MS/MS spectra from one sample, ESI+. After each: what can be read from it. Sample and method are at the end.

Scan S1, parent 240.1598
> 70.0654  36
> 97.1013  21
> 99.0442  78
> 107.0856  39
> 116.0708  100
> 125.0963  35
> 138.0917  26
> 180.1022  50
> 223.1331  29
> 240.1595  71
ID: Composition C13H22NO3+; not identified further. Class: Carboxylic acids and derivatives. Retention 167 s.
Peak formulas, by exact mass: m/z 240.1595 C13H22NO3+ (precursor) | m/z 223.1331 C13H19O3+ | m/z 180.1022 C10H14NO2+ | m/z 138.0917 C8H12NO+ | m/z 125.0963 C8H13O+ | m/z 116.0708 C5H10NO2+ | m/z 107.0856 C8H11+ | m/z 99.0442 C5H7O2+ | m/z 97.1013 C7H13+ | m/z 70.0654 C4H8N+

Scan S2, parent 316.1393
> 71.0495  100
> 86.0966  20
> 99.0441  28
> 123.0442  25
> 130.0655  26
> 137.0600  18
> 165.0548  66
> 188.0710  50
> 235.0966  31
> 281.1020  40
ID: Composition C14H22NO7+; not identified further. Retention 168 s.
Peak formulas, by exact mass: m/z 281.1020 C14H17O6+ | m/z 235.0966 C13H15O4+ | m/z 188.0710 C11H10NO2+ | m/z 165.0548 C9H9O3+ | m/z 137.0600 C8H9O2+ | m/z 130.0655 C9H8N+ | m/z 123.0442 C7H7O2+ | m/z 99.0441 C5H7O2+ | m/z 86.0966 C5H12N+ | m/z 71.0495 C4H7O+

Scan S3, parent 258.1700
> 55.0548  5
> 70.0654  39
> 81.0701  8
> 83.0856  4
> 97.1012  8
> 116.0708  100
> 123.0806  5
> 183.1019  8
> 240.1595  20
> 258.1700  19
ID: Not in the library, but it fragments like 3-hydroxylauroyl proline (CCCCCCCCCC(O)CC(=O)N1CCCC1C(=O)O) offset by -56.0626 = -C4H8. Formula C13H23NO4, [M+H]+. Likely change: C4H8 fewer (shorter chain). The scaffold is a hypothesis. Retention 174 s.
Peak formulas, by exact mass: m/z 258.1700 C13H24NO4+ (precursor) | m/z 240.1595 C13H22NO3+ | m/z 116.0708 C5H10NO2+ | m/z 97.1012 C7H13+ | m/z 83.0856 C6H11+ | m/z 81.0701 C6H9+ | m/z 70.0654 C4H8N+ | m/z 55.0548 C4H7+

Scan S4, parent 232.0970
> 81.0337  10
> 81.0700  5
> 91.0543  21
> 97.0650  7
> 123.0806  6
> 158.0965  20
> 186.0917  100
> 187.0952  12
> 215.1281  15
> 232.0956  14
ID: Composition C13H14NO3+; not identified further. Retention 188 s.
Peak formulas, by exact mass: m/z 232.0956 C13H14NO3+ (precursor) | m/z 186.0917 C12H12NO+ | m/z 158.0965 C11H12N+ | m/z 123.0806 C8H11O+ | m/z 97.0650 C6H9O+ | m/z 91.0543 C7H7+ | m/z 81.0700 C6H9+ | m/z 81.0337 C5H5O+

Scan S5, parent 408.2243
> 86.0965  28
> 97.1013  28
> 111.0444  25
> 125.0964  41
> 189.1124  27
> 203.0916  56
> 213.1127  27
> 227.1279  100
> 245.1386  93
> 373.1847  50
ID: Composition C18H34NO9+; not identified further. Retention 210 s.
Peak formulas, by exact mass: m/z 373.1847 C18H29O8+ | m/z 245.1386 C12H21O5+ | m/z 227.1279 C12H19O4+ | m/z 213.1127 C11H17O4+ | m/z 203.0916 C9H15O5+ | m/z 189.1124 C9H17O4+ | m/z 125.0964 C8H13O+ | m/z 111.0444 C6H7O2+ | m/z 97.1013 C7H13+

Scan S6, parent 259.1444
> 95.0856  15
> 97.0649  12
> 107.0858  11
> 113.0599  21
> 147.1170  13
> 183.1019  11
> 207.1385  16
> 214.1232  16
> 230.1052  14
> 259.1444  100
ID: Best formula C15H18N2O2 as [M+H]+; not identified further. Retention 212 s.
Peak formulas, by exact mass: m/z 259.1444 C15H19N2O2+ (precursor) | m/z 230.1052 C13H14N2O2+• | m/z 214.1232 C14H16NO+ | m/z 147.1170 C11H15+ | m/z 113.0599 C6H9O2+ | m/z 107.0858 C8H11+ | m/z 97.0649 C6H9O+ | m/z 95.0856 C7H11+

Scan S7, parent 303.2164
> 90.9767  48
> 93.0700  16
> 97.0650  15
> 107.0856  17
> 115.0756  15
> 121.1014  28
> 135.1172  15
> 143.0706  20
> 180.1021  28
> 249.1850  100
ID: C16H31O5+; most likely C16H30O5 as [M+H]+. No structure assigned. Retention 236 s.
Peak formulas, by exact mass: m/z 249.1850 C16H25O2+ | m/z 143.0706 C7H11O3+ | m/z 135.1172 C10H15+ | m/z 121.1014 C9H13+ | m/z 115.0756 C6H11O2+ | m/z 107.0856 C8H11+ | m/z 97.0650 C6H9O+ | m/z 93.0700 C7H9+

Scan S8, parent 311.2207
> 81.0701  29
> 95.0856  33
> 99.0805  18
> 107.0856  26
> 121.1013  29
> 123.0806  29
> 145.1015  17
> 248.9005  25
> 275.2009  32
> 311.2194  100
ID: Unassigned. Retention 240 s.

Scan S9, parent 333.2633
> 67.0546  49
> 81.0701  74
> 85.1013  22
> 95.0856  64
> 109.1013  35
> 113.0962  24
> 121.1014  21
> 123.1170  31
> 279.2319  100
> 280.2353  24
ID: C18H37O5+; most likely C18H36O5 as [M+H]+. No structure assigned. Class: Fatty Acyls. Retention 240 s.
Peak formulas, by exact mass: m/z 279.2319 C18H31O2+ | m/z 123.1170 C9H15+ | m/z 121.1014 C9H13+ | m/z 113.0962 C7H13O+ | m/z 109.1013 C8H13+ | m/z 95.0856 C7H11+ | m/z 85.1013 C6H13+ | m/z 81.0701 C6H9+ | m/z 67.0546 C5H7+
Chance of each structure for C18H36O5 [M+H]+: CCCCCC(O)C(O)CC(O)CCCCCCCCC(=O)O (in silico), p=5% | 9,10,13-trihydroxystearic acid, CCCCCC(O)CCC(O)C(O)CCCCCCCC(=O)O, p=4% | 9,12,13-trihydroxyoctadecanoic acid, CCCCCC(O)C(O)CCC(O)CCCCCCCC(=O)O (in silico), p=3% | not listed, p=88%

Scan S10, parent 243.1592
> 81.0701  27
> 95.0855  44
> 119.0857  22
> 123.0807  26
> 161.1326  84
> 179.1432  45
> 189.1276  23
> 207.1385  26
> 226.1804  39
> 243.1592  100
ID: Level 3: related to the [M+H]+ ion of Dodecanedioic acid, O=C(O)CCCCCCCCCCC(=O)O, with +C (+12.0000 Da). Formula C13H22O4, [M+H]+. The link is tentative. Retention 241 s.
Peak formulas, by exact mass: m/z 243.1592 C13H23O4+ (precursor) | m/z 207.1385 C13H19O2+ | m/z 189.1276 C13H17O+ | m/z 179.1432 C12H19O+ | m/z 161.1326 C12H17+ | m/z 123.0807 C8H11O+ | m/z 119.0857 C9H11+ | m/z 95.0855 C7H11+ | m/z 81.0701 C6H9+

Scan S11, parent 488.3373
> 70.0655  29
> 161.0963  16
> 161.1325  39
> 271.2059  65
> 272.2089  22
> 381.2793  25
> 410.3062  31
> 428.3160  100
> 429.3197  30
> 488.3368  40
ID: Composition C29H46NO5+; not identified further. Class: Steroids and steroid derivatives. Retention 242 s.
Peak formulas, by exact mass: m/z 488.3368 C29H46NO5+ (precursor) | m/z 428.3160 C27H42NO3+ | m/z 410.3062 C27H40NO2+ | m/z 381.2793 C26H37O2+ | m/z 271.2059 C19H27O+ | m/z 161.1325 C12H17+ | m/z 161.0963 C11H13O+ | m/z 70.0655 C4H8N+

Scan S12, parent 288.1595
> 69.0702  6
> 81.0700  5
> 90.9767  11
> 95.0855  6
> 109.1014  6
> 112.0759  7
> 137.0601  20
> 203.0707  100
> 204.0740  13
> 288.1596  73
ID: Composition C17H22NO3+; not identified further. Retention 242 s.
Peak formulas, by exact mass: m/z 288.1596 C17H22NO3+ (precursor) | m/z 203.0707 C12H11O3+ | m/z 137.0601 C8H9O2+ | m/z 112.0759 C6H10NO+ | m/z 109.1014 C8H13+ | m/z 95.0855 C7H11+ | m/z 81.0700 C6H9+ | m/z 69.0702 C5H9+

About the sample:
Species: Homo sapiens
Mass spectrometer: Q Exactive
Study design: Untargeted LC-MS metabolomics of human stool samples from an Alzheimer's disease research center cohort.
Material: stool
Dataset: U19 Stanford ADRC Samples
